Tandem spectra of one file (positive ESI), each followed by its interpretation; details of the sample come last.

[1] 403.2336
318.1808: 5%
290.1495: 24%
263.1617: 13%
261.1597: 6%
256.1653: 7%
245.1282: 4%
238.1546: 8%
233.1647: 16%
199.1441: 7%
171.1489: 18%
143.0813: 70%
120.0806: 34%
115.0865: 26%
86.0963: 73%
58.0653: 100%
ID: C21H31N4O4+; most likely C21H30N4O4 as [M+H]+. No structure assigned. Class: Carboxylic acids and derivatives. Eluted at 4.1 min.

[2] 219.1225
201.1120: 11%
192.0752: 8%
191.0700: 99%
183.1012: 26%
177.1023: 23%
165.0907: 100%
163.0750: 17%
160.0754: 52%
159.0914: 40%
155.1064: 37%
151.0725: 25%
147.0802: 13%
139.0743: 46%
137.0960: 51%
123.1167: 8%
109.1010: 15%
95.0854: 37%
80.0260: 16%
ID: C10H19O5+; most likely C10H18O5 as [M+H]+. No structure assigned. Eluted at 2.6 min.

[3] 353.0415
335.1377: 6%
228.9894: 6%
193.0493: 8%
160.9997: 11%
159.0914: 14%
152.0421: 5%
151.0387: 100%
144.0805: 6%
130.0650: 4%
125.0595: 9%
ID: C16H14ClO7+; most likely C16H13ClO7 as [M+H]+. No structure assigned. Eluted at 3.4 min.

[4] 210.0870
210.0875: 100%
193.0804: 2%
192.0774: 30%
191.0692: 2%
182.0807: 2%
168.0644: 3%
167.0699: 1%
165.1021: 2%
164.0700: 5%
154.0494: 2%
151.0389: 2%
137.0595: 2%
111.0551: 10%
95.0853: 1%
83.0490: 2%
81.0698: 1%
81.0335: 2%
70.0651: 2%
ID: The ion is C9H12N3O3+. Eluted at 0.6 min.

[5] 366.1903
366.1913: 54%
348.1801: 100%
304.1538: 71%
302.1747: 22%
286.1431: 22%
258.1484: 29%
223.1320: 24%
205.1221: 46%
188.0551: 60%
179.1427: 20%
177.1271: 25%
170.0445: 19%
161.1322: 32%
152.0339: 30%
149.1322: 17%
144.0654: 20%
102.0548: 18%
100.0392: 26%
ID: C19H28NO6+; most likely C19H27NO6 as [M+H]+. No structure assigned. Eluted at 4.3 min.

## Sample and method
Sample origin: Alternaria
Mass spectrometer: Q Exactive
Sample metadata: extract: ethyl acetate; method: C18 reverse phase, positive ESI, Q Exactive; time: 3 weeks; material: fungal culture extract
Title: Chemical and Genetic Fungal Diversity
MassIVE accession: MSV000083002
